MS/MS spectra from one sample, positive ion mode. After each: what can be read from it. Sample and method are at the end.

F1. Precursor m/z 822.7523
strong [> 33 %] at m/z 523.470 / 549.486 / 551.501 / 577.516 / 822.751 [precursor].
medium [8–33 %] at m/z 239.237 [C16H31O+] / 265.253 [C18H33O+] / 521.455 [C33H61O4+] / 524.441 / 550.261 / 550.480 / 551.027 / 605.549 [C39H73O4+] / 805.726 [C51H97O6+ loss of NH3].
Annotation: Lipid: TG 48:1 (C51H96O6, [M+NH4]+). Retention time: 10.2 min.

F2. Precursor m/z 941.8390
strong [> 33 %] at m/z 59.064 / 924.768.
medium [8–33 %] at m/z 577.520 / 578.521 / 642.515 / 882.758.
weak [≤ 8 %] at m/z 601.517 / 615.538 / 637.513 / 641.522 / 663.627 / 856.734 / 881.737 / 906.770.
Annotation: Unassigned. Retention time: 10.2 min.

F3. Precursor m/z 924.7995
strong [> 33 %] at m/z 575.502 [C37H67O4+] / 577.517 / 601.517 / 603.532 / 625.517 / 627.532 / 651.532 / 907.771 / 924.797 [precursor].
medium [8–33 %] at m/z 339.290 [C21H39O3+] / 599.503 [C39H67O4+] / 629.550 [C41H73O4+] / 653.550 [C43H73O4+] / 889.763 [C59H101O5+ loss of H2O + NH3].
Annotation: [M+NH4]+ of TG 56:6, C59H102O6 (rule-based lipid annotation). Retention time: 10.2 min.

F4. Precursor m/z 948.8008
strong [> 33 %] at m/z 601.519 [C39H69O4+] / 627.534 [C41H71O4+] / 649.519 [C43H69O4+] / 651.534 [C43H71O4+] / 931.775 [C61H103O6+ loss of NH3] / 948.800 [precursor].
medium [8–33 %] at m/z 599.503 [C39H67O4+] / 625.519 [C41H69O4+].
weak [≤ 8 %] at m/z 313.253 [C22H33O+] / 339.290 [C21H39O3+] / 623.502 [C41H67O4+] / 653.549 [C43H73O4+] / 675.534 [C45H71O4+] / 913.765 [C61H101O5+ loss of H2O + NH3].
Annotation: Level 3: TG 58:8 | C61H102O6 | [M+NH4]+. Retention time: 10.2 min.

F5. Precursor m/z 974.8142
strong [> 33 %] at m/z 974.815 [precursor].
medium [8–33 %] at m/z 625.519 [C41H69O4+] / 627.534 [C41H71O4+] / 629.550 [C41H73O4+] / 653.549 [C43H73O4+] / 675.534 [C45H71O4+] / 957.790 [C63H105O6+ loss of NH3].
weak [≤ 8 %] at m/z 203.179 [C15H23+] / 287.237 [C20H31O+] / 339.290 [C21H39O3+] / 649.518 [C43H69O4+] / 651.533 [C43H71O4+] / 677.549 [C45H73O4+] / 701.549 [C47H73O4+].
Annotation: [M+NH4]+ of TG 60:9, C63H104O6 (rule-based lipid annotation). Retention time: 10.2 min.

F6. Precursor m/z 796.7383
strong [> 33 %] at m/z 523.471 [C33H63O4+] / 551.502 [C35H67O4+].
medium [8–33 %] at m/z 495.440 [C31H59O4+] / 796.737 [precursor].
weak [≤ 8 %] at m/z 211.206 / 239.237 [C16H31O+] / 521.818 / 524.444 / 579.533 [C37H71O4+] / 794.200.
Annotation: Level 3: TG 46:0 | C49H94O6 | [M+NH4]+. Retention time: 10.2 min.

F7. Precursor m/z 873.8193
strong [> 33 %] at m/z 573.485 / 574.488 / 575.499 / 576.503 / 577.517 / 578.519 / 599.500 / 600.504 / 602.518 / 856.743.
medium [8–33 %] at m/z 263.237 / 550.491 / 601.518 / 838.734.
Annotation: No confident match or formula. Retention time: 10.1 min.

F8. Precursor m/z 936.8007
strong [> 33 %] at m/z 936.800 [precursor].
medium [8–33 %] at m/z 589.519 [C38H69O4+] / 601.518 [C39H69O4+] / 615.534 [C40H71O4+] / 625.517 / 627.531 / 651.532 / 919.773 [C60H103O6+ loss of NH3].
weak [≤ 8 %] at m/z 575.503 [C37H67O4+] / 591.533 [C38H71O4+] / 603.532 / 637.518 [C42H69O4+] / 639.534 [C42H71O4+] / 649.516.
Annotation: The ion is C60H106NO6+. Confidence 0.97. Retention time: 10.2 min.

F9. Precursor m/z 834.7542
strong [> 33 %] at m/z 535.472 [C34H63O4+] / 537.487 [C34H65O4+] / 561.487 [C36H65O4+] / 563.502 [C36H67O4+] / 575.502 [C37H67O4+] / 834.753 [precursor].
medium [8–33 %] at m/z 547.472 [C35H63O4+] / 549.487 [C35H65O4+] / 577.517 [C37H69O4+] / 589.518 [C38H69O4+].
weak [≤ 8 %] at m/z 263.237 [C18H31O+] / 551.502 [C35H67O4+] / 603.534 [C39H71O4+] / 817.727 [C52H97O6+ loss of NH3].
Annotation: Level 3: TG 49:2 | C52H96O6 | [M+NH4]+. Retention time: 10.2 min.

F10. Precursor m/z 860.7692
strong [> 33 %] at m/z 561.488 [C36H65O4+] / 563.503 [C36H67O4+] / 575.503 [C37H67O4+] / 587.504 [C38H67O4+] / 601.519 [C39H69O4+] / 860.768 [precursor].
medium [8–33 %] at m/z 565.518 [C36H69O4+] / 573.488 [C37H65O4+] / 577.518 [C37H69O4+] / 589.519 [C38H69O4+] / 603.534 [C39H71O4+] / 843.744 [C54H99O6+ loss of NH3].
weak [≤ 8 %] at m/z 537.488 [C34H65O4+] / 615.535 [C40H71O4+].
Annotation: triacylglycerol; TG 51:3; C54H98O6; [M+NH4]+. Retention time: 10.2 min.

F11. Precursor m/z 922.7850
strong [> 33 %] at m/z 575.503 [C37H67O4+] / 601.518 [C39H69O4+] / 623.503 [C41H67O4+] / 625.518 [C41H69O4+] / 905.759 [C59H101O6+ loss of NH3] / 922.784 [precursor].
medium [8–33 %] at m/z 269.226 [C20H29+] / 287.237 [C20H31O+] / 337.274 [C21H37O3+] / 339.290 [C21H39O3+] / 577.518 [C37H69O4+] / 603.533 [C39H71O4+] / 649.518 [C43H69O4+].
weak [≤ 8 %] at m/z 599.503 [C39H67O4+].
Annotation: Lipid: TG 56:7 (C59H100O6, [M+NH4]+). Only the total of carbons and double bonds is known. Retention time: 10.1 min.

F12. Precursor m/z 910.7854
strong [> 33 %] at m/z 910.785 [precursor].
medium [8–33 %] at m/z 563.503 [C36H67O4+] / 589.519 [C38H69O4+] / 599.498 / 601.513 / 611.503 [C40H67O4+] / 613.520 [C40H69O4+] / 625.519 [C41H69O4+] / 651.535 [C43H71O4+] / 893.759 [C58H101O6+ loss of NH3].
weak [≤ 8 %] at m/z 561.487 [C36H65O4+] / 575.500 / 603.526 [C38H69NO4+•] / 623.504 [C41H67O4+].
Annotation: Lipid: TG 55:6 (C58H100O6, [M+NH4]+). Retention time: 10.1 min.

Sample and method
Organism or sample type: Homo sapiens
Method: QTOF positive mode
Material: white subcutaneous adipose tissue
Data set: Metabolomics Workbench ST000662 - GNPS - Lipidomics of hormone-sensitive lipase variants
